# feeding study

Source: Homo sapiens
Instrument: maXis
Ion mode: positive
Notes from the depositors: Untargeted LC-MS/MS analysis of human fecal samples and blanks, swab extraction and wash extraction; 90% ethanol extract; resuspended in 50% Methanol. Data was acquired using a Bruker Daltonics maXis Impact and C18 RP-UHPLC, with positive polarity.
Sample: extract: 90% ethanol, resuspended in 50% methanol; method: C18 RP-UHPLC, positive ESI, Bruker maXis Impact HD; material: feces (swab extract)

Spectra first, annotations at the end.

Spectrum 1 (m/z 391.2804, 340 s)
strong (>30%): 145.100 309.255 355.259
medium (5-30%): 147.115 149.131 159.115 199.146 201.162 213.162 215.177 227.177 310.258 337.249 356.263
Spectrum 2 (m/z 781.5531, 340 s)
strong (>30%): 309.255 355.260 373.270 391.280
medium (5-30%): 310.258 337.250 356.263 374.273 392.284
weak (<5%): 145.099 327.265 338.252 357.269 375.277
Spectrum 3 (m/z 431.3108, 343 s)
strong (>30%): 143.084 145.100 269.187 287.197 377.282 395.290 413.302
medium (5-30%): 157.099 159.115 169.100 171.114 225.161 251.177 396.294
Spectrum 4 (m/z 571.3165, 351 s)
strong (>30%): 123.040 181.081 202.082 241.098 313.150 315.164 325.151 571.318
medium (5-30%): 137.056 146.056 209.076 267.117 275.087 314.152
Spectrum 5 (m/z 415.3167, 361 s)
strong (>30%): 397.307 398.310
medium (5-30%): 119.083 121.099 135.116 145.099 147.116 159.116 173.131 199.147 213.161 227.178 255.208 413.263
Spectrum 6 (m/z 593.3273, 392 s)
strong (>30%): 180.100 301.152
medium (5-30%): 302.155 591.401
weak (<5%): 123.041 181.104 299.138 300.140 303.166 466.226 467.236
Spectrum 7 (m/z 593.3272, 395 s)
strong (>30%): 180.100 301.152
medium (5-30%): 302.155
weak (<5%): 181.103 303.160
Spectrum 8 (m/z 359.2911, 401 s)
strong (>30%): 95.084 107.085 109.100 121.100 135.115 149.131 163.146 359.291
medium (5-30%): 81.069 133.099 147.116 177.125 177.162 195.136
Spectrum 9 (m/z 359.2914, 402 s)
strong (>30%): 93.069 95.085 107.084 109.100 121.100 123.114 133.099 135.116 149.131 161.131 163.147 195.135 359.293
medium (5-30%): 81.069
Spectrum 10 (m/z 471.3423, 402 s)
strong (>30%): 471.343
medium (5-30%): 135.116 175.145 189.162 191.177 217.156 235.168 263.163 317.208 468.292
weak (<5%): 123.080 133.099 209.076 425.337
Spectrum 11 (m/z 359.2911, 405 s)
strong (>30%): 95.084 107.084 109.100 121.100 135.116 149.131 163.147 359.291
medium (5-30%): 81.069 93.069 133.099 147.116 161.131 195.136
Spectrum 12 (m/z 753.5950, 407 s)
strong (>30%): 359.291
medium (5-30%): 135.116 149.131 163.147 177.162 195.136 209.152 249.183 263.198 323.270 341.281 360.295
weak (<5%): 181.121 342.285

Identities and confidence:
1 (391.2804): Level 2: 12-Ketolithocholic acid | C24H38O4 | [M+H]+ | CC(CCC(=O)O)C1CCC2C3CCC4CC(O)CCC4(C)C3CC(=O)C12C Stereochemistry is not determined.
Peak formulas, by exact mass: 355.259 C24H35O2+; 337.249 C24H33O+; 309.255 C23H33+; 227.177 C17H23+; 215.177 C16H23+; 213.162 C16H21+; 201.162 C15H21+; 199.146 C15H19+; 159.115 C12H15+; 149.131 C11H17+; 147.115 C11H15+; 145.100 C11H13+
2 (781.5531): Composition C48H77O8+; not identified further. Class: Steroids and steroid derivatives.
Peak formulas, by exact mass: 391.280 C24H39O4+; 373.270 C24H37O3+; 355.260 C24H35O2+; 337.250 C24H33O+; 309.255 C23H33+
3 (431.3108): Composition C27H43O4+; not identified further.
Possible structures (probability): CC(CCCC(C)C1CCC2C3C(O)CC4CC(O)C(O)CC4(C)C3CC(O)C12C)C(=O)O as [M+H-2H2O]+ 13%; CC1=C(CCC(C)CO)OC2CC3C4CCC5CC(O)CCC5(C)C4CC(=O)C3(C)C12 as [M+H]+ 5%; other 82%
Peak formulas, by exact mass: 413.302 C27H41O3+; 395.290 C27H39O2+; 377.282 C27H37O+; 287.197 C19H27O2+; 269.187 C19H25O+; 169.100 C13H13+; 159.115 C12H15+; 157.099 C12H13+; 145.100 C11H13+; 143.084 C11H11+
4 (571.3165): Unknown.
5 (415.3167): Level 2: trihydroxycholestanoic acid | C27H46O5 | [M+H-2H2O]+ | CC(CCCC(C)C1CCC2C3C(O)CC4CC(O)CCC4(C)C3CC(O)C12C)C(=O)O.
Peak formulas, by exact mass: 397.307 C27H41O2+; 255.208 C19H27+; 227.178 C17H23+; 213.161 C16H21+; 199.147 C15H19+; 173.131 C13H17+; 159.116 C12H15+; 147.116 C11H15+; 145.099 C11H13+; 135.116 C10H15+; 121.099 C9H13+
6 (593.3273): Ion C33H45N4O6+, likely [M+H]+ of C33H44N4O6; structure open. Estimated probability 0.97.
Possible structures for C33H44N4O6 [M+H]+ (probability): Urobilinogen, CCC1=C(C)C(Cc2[nH]c(Cc3[nH]c(CC4NC(=O)C(C)=C4CC)c(C)c3CCC(=O)O)c(CCC(=O)O)c2C)NC1=O 30%; other 70%
Peak formulas, by exact mass: 303.166 C12H23N4O5+; 299.138 C17H19N2O3+
7 (593.3272): Composition C33H45N4O6+; not identified further. Estimated probability 1.00.
8 (359.2911): The ion is best explained as C24H39O2+.
Peak formulas, by exact mass: 359.291 C24H39O2+ precursor; 195.136 C12H19O2+; 177.162 C13H21+; 177.125 C12H17O+; 163.146 C12H19+; 149.131 C11H17+; 147.116 C11H15+; 135.115 C10H15+; 133.099 C10H13+; 121.100 C9H13+; 109.100 C8H13+; 107.085 C8H11+; 95.084 C7H11+; 81.069 C6H9+
9 (359.2914): Precursor ion composition C24H39O2+; no structure assigned.
Peak formulas, by exact mass: 359.293 C24H39O2+ precursor; 195.135 C12H19O2+; 163.147 C12H19+; 161.131 C12H17+; 149.131 C11H17+; 135.116 C10H15+; 133.099 C10H13+; 121.100 C9H13+; 109.100 C8H13+; 107.084 C8H11+; 95.085 C7H11+; 93.069 C7H9+; 81.069 C6H9+
10 (471.3423): [M+H]+ of C30H46O4. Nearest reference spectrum enoxolone, CC1(C(=O)O)CCC2(C)CCC3(C)C(=CC(=O)C4C5(C)CCC(O)C(C)(C)C5CCC43C)C2C1; the fit is partial, so an isomer is as likely. Alternative with the same formula: CC1(C(=O)O)CCC2(C)CCC3(C)C(=C2C1)CC(=O)C1C2(C)CCC(O)C(C)(C)C2CCC13C.
Peak formulas, by exact mass: 471.343 C30H47O4+ precursor; 425.337 C29H45O2+; 317.208 C20H29O3+; 263.163 C16H23O3+; 235.168 C15H23O2+; 217.156 C15H21O+; 191.177 C14H23+; 189.162 C14H21+; 135.116 C10H15+
11 (359.2911): Composition C24H39O2+; not identified further.
Peak formulas, by exact mass: 359.291 C24H39O2+ precursor; 195.136 C12H19O2+; 163.147 C12H19+; 161.131 C12H17+; 149.131 C11H17+; 147.116 C11H15+; 135.116 C10H15+; 133.099 C10H13+; 121.100 C9H13+; 109.100 C8H13+; 107.084 C8H11+; 95.084 C7H11+; 93.069 C7H9+; 81.069 C6H9+
12 (753.5950): Composition C48H81O6+; not identified further. Class: Steroids and steroid derivatives.
Peak formulas, by exact mass: 359.291 C24H39O2+; 341.281 C24H37O+; 323.270 C24H35+; 263.198 C17H27O2+; 249.183 C16H25O2+; 209.152 C13H21O2+; 195.136 C12H19O2+; 181.121 C11H17O2+; 177.162 C13H21+; 163.147 C12H19+; 149.131 C11H17+; 135.116 C10H15+
